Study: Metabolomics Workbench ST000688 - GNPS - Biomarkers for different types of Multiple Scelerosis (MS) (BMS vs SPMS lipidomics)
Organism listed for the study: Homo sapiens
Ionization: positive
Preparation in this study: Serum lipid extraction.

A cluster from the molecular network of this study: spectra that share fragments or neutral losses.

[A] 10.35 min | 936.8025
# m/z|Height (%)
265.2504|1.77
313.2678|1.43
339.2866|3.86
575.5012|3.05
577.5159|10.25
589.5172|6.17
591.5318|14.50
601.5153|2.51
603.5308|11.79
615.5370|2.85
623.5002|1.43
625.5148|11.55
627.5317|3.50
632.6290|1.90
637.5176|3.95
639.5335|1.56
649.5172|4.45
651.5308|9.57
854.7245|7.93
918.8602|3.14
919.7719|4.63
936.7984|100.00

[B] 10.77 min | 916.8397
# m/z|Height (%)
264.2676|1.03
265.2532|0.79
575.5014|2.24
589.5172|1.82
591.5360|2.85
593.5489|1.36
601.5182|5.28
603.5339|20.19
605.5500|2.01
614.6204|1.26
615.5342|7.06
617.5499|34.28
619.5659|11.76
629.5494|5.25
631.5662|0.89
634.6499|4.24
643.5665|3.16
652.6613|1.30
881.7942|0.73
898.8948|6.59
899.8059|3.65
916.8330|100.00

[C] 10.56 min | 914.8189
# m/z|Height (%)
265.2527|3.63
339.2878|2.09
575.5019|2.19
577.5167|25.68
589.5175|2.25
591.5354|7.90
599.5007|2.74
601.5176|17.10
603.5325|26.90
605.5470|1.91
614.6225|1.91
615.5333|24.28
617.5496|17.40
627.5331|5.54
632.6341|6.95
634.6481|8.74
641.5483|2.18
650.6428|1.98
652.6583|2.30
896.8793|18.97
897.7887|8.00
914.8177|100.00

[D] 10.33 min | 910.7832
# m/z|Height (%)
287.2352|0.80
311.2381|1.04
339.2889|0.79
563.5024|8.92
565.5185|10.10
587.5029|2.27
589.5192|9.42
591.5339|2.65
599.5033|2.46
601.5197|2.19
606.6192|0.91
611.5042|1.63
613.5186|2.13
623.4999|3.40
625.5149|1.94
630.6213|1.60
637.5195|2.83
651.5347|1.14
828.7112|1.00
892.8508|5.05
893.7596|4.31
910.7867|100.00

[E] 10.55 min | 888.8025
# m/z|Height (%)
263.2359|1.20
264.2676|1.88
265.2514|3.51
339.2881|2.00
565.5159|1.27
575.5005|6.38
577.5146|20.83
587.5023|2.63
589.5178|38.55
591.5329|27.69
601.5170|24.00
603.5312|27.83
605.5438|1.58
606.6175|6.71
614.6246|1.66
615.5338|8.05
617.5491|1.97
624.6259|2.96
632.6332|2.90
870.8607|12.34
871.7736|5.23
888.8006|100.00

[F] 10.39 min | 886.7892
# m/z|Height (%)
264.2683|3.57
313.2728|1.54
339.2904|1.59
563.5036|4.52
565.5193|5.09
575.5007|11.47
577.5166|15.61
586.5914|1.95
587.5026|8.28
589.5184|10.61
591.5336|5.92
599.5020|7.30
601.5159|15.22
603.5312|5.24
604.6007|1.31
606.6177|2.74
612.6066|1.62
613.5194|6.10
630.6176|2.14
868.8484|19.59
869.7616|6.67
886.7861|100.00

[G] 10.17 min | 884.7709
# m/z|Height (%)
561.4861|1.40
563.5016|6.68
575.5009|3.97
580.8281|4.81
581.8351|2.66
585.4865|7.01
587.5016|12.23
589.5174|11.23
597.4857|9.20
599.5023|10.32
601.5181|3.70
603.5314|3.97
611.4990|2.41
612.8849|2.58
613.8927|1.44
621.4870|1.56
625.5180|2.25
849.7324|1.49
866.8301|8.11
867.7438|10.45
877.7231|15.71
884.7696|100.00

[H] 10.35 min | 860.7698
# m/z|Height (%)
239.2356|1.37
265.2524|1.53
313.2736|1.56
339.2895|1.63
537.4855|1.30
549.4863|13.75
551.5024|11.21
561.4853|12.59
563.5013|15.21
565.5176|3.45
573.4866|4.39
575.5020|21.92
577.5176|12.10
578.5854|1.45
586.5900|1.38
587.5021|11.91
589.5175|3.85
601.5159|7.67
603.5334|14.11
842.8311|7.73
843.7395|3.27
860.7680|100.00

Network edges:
E - F: 2.0132 (+H2)
F - H: 26.0195 (+C2H2)
C - F: 28.0297 (+C2H4)
D - F: 23.9940 (+C2)
A - F: 50.0132 (+C4H2)
F - G: 2.0183 (+H2)
B - E: 28.0372 (+C2H4)

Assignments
F: Lipid: TG 53:4 (C56H100O6, [M+NH4]+). Sum composition; the individual chains are not resolved.
E: Level 3: TG 53:3 | C56H102O6 | [M+NH4]+. Sum composition; the individual chains are not resolved.
H: Lipid: TG 51:3 (C54H98O6, [M+NH4]+). Sum composition; the individual chains are not resolved.
C: Composition C58H108NO6+; not identified further. Likely class: Glycerolipids.
D: triacylglycerol; TG 55:6; C58H100O6; [M+NH4]+.
A: Composition C60H106NO6+; not identified further. Likely class: Glycerolipids.
G: triacylglycerol; TG 53:5; C56H98O6; [M+NH4]+. Sum composition; the individual chains are not resolved.
B: Lipid: TG 55:3 (C58H106O6, [M+NH4]+).
